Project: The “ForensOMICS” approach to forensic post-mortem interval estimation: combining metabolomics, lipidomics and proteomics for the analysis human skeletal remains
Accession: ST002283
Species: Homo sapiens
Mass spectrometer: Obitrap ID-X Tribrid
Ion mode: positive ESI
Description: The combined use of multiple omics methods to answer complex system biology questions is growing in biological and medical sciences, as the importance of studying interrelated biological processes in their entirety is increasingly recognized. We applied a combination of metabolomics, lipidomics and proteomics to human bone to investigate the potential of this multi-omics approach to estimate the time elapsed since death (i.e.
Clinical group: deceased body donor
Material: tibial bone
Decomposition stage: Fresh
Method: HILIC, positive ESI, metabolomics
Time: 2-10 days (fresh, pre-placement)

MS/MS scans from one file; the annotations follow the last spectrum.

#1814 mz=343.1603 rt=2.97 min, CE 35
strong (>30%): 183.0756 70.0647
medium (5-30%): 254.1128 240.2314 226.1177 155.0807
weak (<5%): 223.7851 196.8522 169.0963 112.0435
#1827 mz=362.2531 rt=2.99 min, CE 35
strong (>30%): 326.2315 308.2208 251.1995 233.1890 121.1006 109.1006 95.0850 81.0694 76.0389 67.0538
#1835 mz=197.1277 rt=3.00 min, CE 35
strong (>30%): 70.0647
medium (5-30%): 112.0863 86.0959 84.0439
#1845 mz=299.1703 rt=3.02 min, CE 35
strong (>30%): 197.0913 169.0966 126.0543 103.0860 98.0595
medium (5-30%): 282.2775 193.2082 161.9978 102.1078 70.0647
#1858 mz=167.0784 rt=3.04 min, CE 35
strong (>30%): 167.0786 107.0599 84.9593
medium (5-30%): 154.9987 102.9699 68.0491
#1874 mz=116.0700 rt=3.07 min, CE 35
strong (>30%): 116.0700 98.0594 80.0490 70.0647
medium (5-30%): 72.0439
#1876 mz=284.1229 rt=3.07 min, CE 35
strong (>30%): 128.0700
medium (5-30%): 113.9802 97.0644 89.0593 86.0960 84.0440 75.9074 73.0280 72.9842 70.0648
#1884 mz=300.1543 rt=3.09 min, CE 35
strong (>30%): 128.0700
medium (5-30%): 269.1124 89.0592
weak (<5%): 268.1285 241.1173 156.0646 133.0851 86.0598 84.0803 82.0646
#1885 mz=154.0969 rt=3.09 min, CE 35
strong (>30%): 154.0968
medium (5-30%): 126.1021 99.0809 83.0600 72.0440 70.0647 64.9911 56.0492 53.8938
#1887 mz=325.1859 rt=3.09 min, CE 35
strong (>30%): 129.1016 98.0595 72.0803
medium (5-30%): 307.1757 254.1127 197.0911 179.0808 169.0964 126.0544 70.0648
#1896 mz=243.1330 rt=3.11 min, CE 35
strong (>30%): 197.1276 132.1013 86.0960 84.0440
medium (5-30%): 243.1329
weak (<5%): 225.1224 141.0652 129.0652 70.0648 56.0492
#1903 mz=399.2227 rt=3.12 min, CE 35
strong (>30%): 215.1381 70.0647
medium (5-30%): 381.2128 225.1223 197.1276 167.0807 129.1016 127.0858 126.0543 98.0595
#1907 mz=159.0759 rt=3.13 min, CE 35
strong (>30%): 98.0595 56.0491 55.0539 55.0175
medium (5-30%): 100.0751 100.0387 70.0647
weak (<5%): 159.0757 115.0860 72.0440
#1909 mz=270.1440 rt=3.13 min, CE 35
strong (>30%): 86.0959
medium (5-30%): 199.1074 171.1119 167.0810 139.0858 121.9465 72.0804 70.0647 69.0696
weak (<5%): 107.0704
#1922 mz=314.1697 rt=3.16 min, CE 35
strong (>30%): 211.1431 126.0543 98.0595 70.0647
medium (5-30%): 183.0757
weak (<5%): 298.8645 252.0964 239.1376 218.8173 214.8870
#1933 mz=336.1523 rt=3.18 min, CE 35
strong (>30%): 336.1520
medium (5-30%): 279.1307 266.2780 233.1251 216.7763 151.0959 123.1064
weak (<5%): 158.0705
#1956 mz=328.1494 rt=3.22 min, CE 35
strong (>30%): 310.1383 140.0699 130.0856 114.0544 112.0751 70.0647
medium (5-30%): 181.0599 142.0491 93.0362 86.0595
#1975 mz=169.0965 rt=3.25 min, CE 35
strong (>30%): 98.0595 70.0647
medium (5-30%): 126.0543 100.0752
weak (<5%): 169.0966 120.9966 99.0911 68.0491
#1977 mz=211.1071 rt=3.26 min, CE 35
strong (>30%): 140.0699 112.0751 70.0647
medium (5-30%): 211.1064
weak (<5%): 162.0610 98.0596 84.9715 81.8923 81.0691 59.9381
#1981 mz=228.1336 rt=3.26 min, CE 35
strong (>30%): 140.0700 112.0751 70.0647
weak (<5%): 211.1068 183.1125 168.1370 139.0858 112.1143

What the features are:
1814 (343.1603): Ion formula C14H23N4O6+; adduct and structure open. Confidence 0.92.
Annotated peaks: 70.0647: C4H8N+; 155.0807: C7H11N2O2+; 169.0963: C8H13N2O2+; 183.0756: C8H11N2O3+; 226.1177: C10H16N3O3+; 254.1128: C11H16N3O4+ loss of C3H7NO2
1827 (362.2531): Ion C18H36NO6+, likely [M+H]+ of C18H35NO6; structure open. Class: Carboxylic acids and derivatives.
Annotated peaks: 67.0538: C5H7+; 76.0389: C2H6NO2+; 81.0694: C6H9+; 95.0850: C7H11+; 109.1006: C8H13+; 121.1006: C9H13+; 233.1890: C16H25O+; 251.1995: C16H27O2+; 308.2208: C18H30NO3+ loss of 3 H2O; 326.2315: C18H32NO4+ loss of 2 H2O
Candidates for C18H35NO6 [M+H]+, with the chance of each: O=C(O)CNC(=O)CCCCCCCC(O)C(O)CCCCCCO (in silico) 0.16; other 0.84
1835 (197.1277): Ion formula C10H17N2O2+; adduct and structure open. Confidence 0.94.
Annotated peaks: 70.0647: C4H8N+; 84.0439: C4H6NO+; 86.0959: C5H12N+
1845 (299.1703): Ion C13H23N4O4+, likely [M+H]+ of C13H22N4O4; structure open. Class: Carboxylic acids and derivatives.
Annotated peaks: 70.0647: C4H8N+; 98.0595: C5H8NO+; 103.0860: C4H11N2O+; 126.0543: C6H8NO2+; 169.0966: C8H13N2O2+; 197.0913: C9H13N2O3+
1858 (167.0784): Ion C6H12N2NaO2+, likely [M+Na]+ of C6H12N2O2; structure open. This ion alone may not settle the call.
Annotated peaks: 68.0491: C4H6N+ loss of C2H6NNaO2; 107.0599: C6H7N2+ loss of H5NaO2; 167.0786: precursor
1874 (116.0700): Ion formula C5H10NO2+; adduct and structure open. May be an in-source fragment.
Annotated peaks: 70.0647: C4H8N+ loss of CH2O2; 72.0439: C3H6NO+ loss of C2H4O; 80.0490: C5H6N+ loss of 2 H2O; 98.0594: C5H8NO+ loss of H2O; 116.0700: precursor
1876 (284.1229): Best ion formula, uncertain: C12H18N3O5+. Confidence 0.70.
Annotated peaks: 70.0648: C4H8N+; 73.0280: C3H5O2+; 84.0440: C4H6NO+; 86.0960: C5H12N+; 89.0593: C4H9O2+; 97.0644: C6H9O+; 128.0700: C6H10NO2+
1884 (300.1543): Ion C13H22N3O5+, likely [M+H]+ of C13H21N3O5; structure open. Class: Carboxylic acids and derivatives. Confidence 1.00.
Annotated peaks: 84.0803: C5H10N+; 89.0592: C4H9O2+; 128.0700: C6H10NO2+; 156.0646: C7H10NO3+; 269.1124: C12H17N2O5+ loss of CH5N
1885 (154.0969): Ion formula C7H12N3O+; adduct and structure open. Confidence 1.00.
Annotated peaks: 56.0492: C3H6N+ loss of C4H6N2O; 70.0647: C4H8N+ loss of C3H4N2O; 72.0440: C3H6NO+ loss of C4H6N2; 83.0600: C4H7N2+ loss of C3H5NO; 99.0809: C6H11O+ loss of CHN3; 126.1021: C6H12N3+ loss of CO; 154.0968: precursor
1887 (325.1859): Ion C15H25N4O4+, likely [M+H]+ of C15H24N4O4; structure open. Class: Carboxylic acids and derivatives. Confidence 0.93.
Annotated peaks: 70.0648: C4H8N+; 72.0803: C4H10N+; 98.0595: C5H8NO+; 126.0544: C6H8NO2+; 129.1016: C6H13N2O+; 169.0964: C8H13N2O2+; 179.0808: C9H11N2O2+; 197.0911: C9H13N2O3+; 254.1127: C11H16N3O4+ loss of C4H9N; 307.1757: C15H23N4O3+ loss of H2O
Candidates for C15H24N4O4 [M+H]+, with the chance of each: CC(NC(=O)C1CCCN1C=O)C(=O)NCC(=O)N1CCCC1 (in silico) 0.16; other 0.84
1896 (243.1330): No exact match. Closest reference: Pyroglutamylvaline, CC(C)C(NC(=O)C1CCC(=O)N1)C(=O)O ([M+H]+ 229.1183), shifted by +14.0157 (+CH2). Likely C11H18N2O4, observed as [M+H]+. Reads as one more CH2 (methylated form or homolog). The link is tentative.
Annotated peaks: 56.0492: C3H6N+; 70.0648: C4H8N+; 84.0440: C4H6NO+; 86.0960: C5H12N+; 129.0652: C5H9N2O2+; 132.1013: C6H14NO2+; 197.1276: C10H17N2O2+ loss of CH2O2; 225.1224: C11H17N2O3+ loss of H2O; 243.1329: precursor
1903 (399.2227): Ion C18H31N4O6+, likely [M+H]+ of C18H30N4O6; structure open. Confidence 0.83.
Annotated peaks: 70.0647: C4H8N+; 98.0595: C5H8NO+; 126.0543: C6H8NO2+; 127.0858: C6H11N2O+; 129.1016: C6H13N2O+; 167.0807: C8H11N2O2+; 197.1276: C10H17N2O2+; 215.1381: C10H19N2O3+; 225.1223: C11H17N2O3+
1907 (159.0759): Ion formula C6H11N2O3+; adduct and structure open.
Annotated peaks: 55.0175: C3H3O+; 55.0539: C4H7+; 56.0491: C3H6N+; 70.0647: C4H8N+ loss of C2H3NO3; 98.0595: C5H8NO+ loss of CH3NO2; 100.0387: C4H6NO2+ loss of C2H5NO; 100.0751: C5H10NO+ loss of CHNO2; 115.0860: C5H11N2O+ loss of CO2; 159.0757: precursor
Candidates for C6H10N2O3 [M+H]+, with the chance of each: (5-oxopyrrolidin-2-yl)methylcarbamic acid, O=C(O)NCC1CCC(=O)N1 0.08; 3-(2-oxo-1,3-oxazolidin-5-yl)propanamide, NC(=O)CCC1CNC(=O)O1 0.05; (6-oxopiperidin-3-yl)carbamic acid, O=C(O)NC1CCC(=O)NC1 0.03; other 0.84
1909 (270.1440): Best ion formula, uncertain: C12H20N3O4+. Confidence 0.84.
Annotated peaks: 69.0696: C5H9+; 70.0647: C4H8N+; 72.0804: C4H10N+; 86.0959: C5H12N+; 107.0704: C4H11O3+; 139.0858: C7H11N2O+; 167.0810: C8H11N2O2+; 171.1119: C8H15N2O2+ loss of C4H5NO2; 199.1074: C9H15N2O3+ loss of C3H5NO
1922 (314.1697): Ion C14H24N3O5+, likely [M+H]+ of C14H23N3O5; structure open. Confidence 0.98.
Annotated peaks: 70.0647: C4H8N+; 98.0595: C5H8NO+; 126.0543: C6H8NO2+; 183.0757: C8H11N2O3+; 211.1431: C11H19N2O2+; 239.1376: C12H19N2O3+ loss of C2H5NO2
Candidates for C14H23N3O5 [M+H]+, with the chance of each: CC(C)CC(NC(=O)C1CCCN1C=O)C(=O)NCC(=O)O (in silico) 0.08; CCC(C)C(NC(=O)C1CCCN1C=O)C(=O)NCC(=O)O (in silico) 0.08; other 0.84
1933 (336.1523): Ion C14H23N3NaO5+, likely [M+Na]+ of C14H23N3O5; structure open. This ion alone may not settle the call. Confidence 0.92.
Annotated peaks: 151.0959: C6H15O4+; 158.0705: C9H8N3+; 233.1251: C11H18N2NaO2+; 279.1307: C12H20N2NaO4+ loss of C2H3NO; 336.1520: precursor
1956 (328.1494): Ion C14H22N3O6+, likely [M+H]+ of C14H21N3O6; structure open.
Annotated peaks: 70.0647: C4H8N+; 86.0595: C4H8NO+; 112.0751: C6H10NO+; 114.0544: C5H8NO2+; 130.0856: C6H12NO2+; 140.0699: C7H10NO2+; 142.0491: C6H8NO3+; 181.0599: C8H9N2O3+; 310.1383: C14H20N3O5+ loss of H2O
Candidates for C14H21N3O6 [M+H]+, with the chance of each: COC(=O)C1CCCN1C(=O)CNC(=O)C1CC(O)CN1C=O (in silico) 0.11; other 0.89
1975 (169.0965): Ion formula C8H13N2O2+; adduct and structure open. Confidence 1.00.
Annotated peaks: 70.0647: C4H8N+ loss of C4H5NO2; 98.0595: C5H8NO+ loss of C3H5NO; 100.0752: C5H10NO+ loss of C3H3NO; 126.0543: C6H8NO2+ loss of C2H5N; 169.0966: precursor
1977 (211.1071): Ion formula C10H15N2O3+; adduct and structure open. Confidence 0.99.
Annotated peaks: 70.0647: C4H8N+; 112.0751: C6H10NO+ loss of C4H5NO2; 140.0699: C7H10NO2+ loss of C3H5NO; 211.1064: precursor
Candidates for C10H16N2O4 [M+H-H2O]+, with the chance of each: CC(=O)N1CCCC1C(=O)NC(C)C(=O)O (in silico) 0.15; other 0.85
1981 (228.1336): Ion C10H18N3O3+, likely [M+H]+ of C10H17N3O3; structure open. Class: Carboxylic acids and derivatives. Confidence 0.98.
Annotated peaks: 70.0647: C4H8N+; 112.0751: C6H10NO+; 140.0700: C7H10NO2+ loss of C3H8N2O
Candidates for C10H17N3O3 [M+H]+, with the chance of each: CC(=O)N1CCCC1C(=O)NC(C)C(N)=O (in silico) 0.16; other 0.84
